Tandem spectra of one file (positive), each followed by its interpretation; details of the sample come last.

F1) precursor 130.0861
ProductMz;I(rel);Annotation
41.0386;3;
56.0495;9;C3H6N+ loss of C3H6O2
84.0443;93;C4H6NO+ loss of C2H6O
84.0807;100;C5H10N+ loss of CH2O2
125.0461;2;
130.0860;19;precursor
The ion is C6H12NO2+. May be an in-source fragment. Estimated probability 1.00. RT = 42 s Energy setting: 50.

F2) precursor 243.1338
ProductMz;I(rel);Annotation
70.0651;40;C4H8N+
84.0445;20;C4H6NO+
84.0809;43;C5H10N+
86.0960;24;C5H12N+
98.0597;72;C5H8NO+
98.0961;61;C6H12N+
105.0333;100;C7H5O+
155.9241;10;
169.0185;12;
Ion formula probably C11H19N2O4+. Estimated probability 0.65. RT = 42 s Energy setting: 50.

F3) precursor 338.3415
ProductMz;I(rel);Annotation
55.0541;78;C4H7+
57.0697;81;C4H9+
67.0541;27;C5H7+
69.0697;100;C5H9+
71.0855;40;C5H11+
81.0698;31;C6H9+
83.0854;62;C6H11+
93.0699;20;C7H9+
95.0855;34;C7H11+
97.1010;43;C7H13+
109.1007;20;C8H13+
114.0913;19;C6H12NO+
121.1014;15;C9H13+
135.1171;16;C10H15+
Lipid FA 22:1 amide (C22H43NO, [M+H]+), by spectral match. RT = 42 s Energy setting: 50.

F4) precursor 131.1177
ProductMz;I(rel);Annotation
40.9301;12;
41.0387;14;C3H5+ loss of C3H10N2O
46.0287;24;CH4NO+ loss of C5H11N
57.0332;15;C3H5O+ loss of C3H10N2
58.0289;16;C2H4NO+ loss of C4H11N
69.0698;51;C5H9+ loss of CH6N2O
72.0809;16;C4H10N+ loss of C2H5NO
85.0475;23;
85.0842;30;
86.0962;100;C5H12N+ loss of CH3NO
103.0545;26;
114.0914;32;C6H12NO+ loss of NH3
131.1171;19;precursor
Ion C6H15N2O+, likely [M+H]+ of C6H14N2O; structure open. Estimated probability 0.97. RT = 42 s Energy setting: 50.
Chance of each structure for C6H14N2O [M+H]+: N-(5-aminopentyl)formamide, NCCCCCNC=O (0.45); none of these (0.55)

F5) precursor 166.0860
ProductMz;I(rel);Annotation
79.0539;2;C6H7+ loss of C3H5NO2
93.0700;4;C7H9+ loss of C2H3NO2
103.0540;16;C8H7+ loss of CH5NO2
107.0491;4;C7H7O+ loss of C2H5NO
120.0806;100;C8H10N+ loss of CH2O2
131.0491;1;C9H7O+ loss of H2O + NH3
Phenylalanine, C9H11NO2, [M+H]+, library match (level 2). SMILES NC(Cc1ccccc1)C(=O)O A positional isomer or stereoisomer could give the same spectrum. RT = 43 s Energy setting: 50.

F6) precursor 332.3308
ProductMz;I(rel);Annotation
58.0650;37;C3H8N+
91.0541;100;C7H7+
240.2685;23;C16H34N+ loss of C7H8
240.2994;1;
332.3309;34;precursor
[M]+ of C23H42N: Benzyl-dimethyl-tetradecylammonium, CCCCCCCCCCCCCC[N+](C)(C)Cc1ccccc1, or an isomer much like it. Estimated probability 0.97. RT = 44 s Energy setting: 50.
Chance of each structure for C23H42N [M]+: Benzyl-dimethyl-tetradecylammonium, CCCCCCCCCCCCCC[N+](C)(C)Cc1ccccc1 (0.97); none of these (0.03)

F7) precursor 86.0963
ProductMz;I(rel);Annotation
41.0385;16;C3H5+ loss of C2H7N
42.0337;3;C2H4N+ loss of C3H8
43.0542;12;C3H7+ loss of C2H5N
44.0494;47;C2H6N+ loss of C3H6
57.0571;2;
69.0333;2;
69.0698;16;C5H9+ loss of NH3
86.0963;100;precursor
The ion is C5H12N+. May be an in-source fragment. Estimated probability 1.00. RT = 44 s Energy setting: 50.

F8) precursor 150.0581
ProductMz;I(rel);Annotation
56.0494;100;C3H6N+ loss of C2H6O2S
61.0106;61;C2H5S+ loss of C3H7NO2
74.0235;8;C2H4NO2+ loss of C3H8S
74.0597;7;C3H8NO+ loss of C2H4OS
87.0263;9;C4H7S+ loss of CH5NO2
102.0548;10;C4H8NO2+ loss of CH4S
104.0528;34;C4H10NS+ loss of CH2O2
133.0321;20;C5H9O2S+ loss of NH3
[M+H]+ of Methionine (C5H11NO2S); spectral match. CSCCC(N)C(=O)O. RT = 44 s Energy setting: 50.

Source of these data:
Organism or sample type: Escherichia coli
Acquired on: Thermo Orbitrap Exploris 240
Time: 0 h
Treatment: untreated growth control
Strain: clinical isolate
Material: culture supernatant
Title: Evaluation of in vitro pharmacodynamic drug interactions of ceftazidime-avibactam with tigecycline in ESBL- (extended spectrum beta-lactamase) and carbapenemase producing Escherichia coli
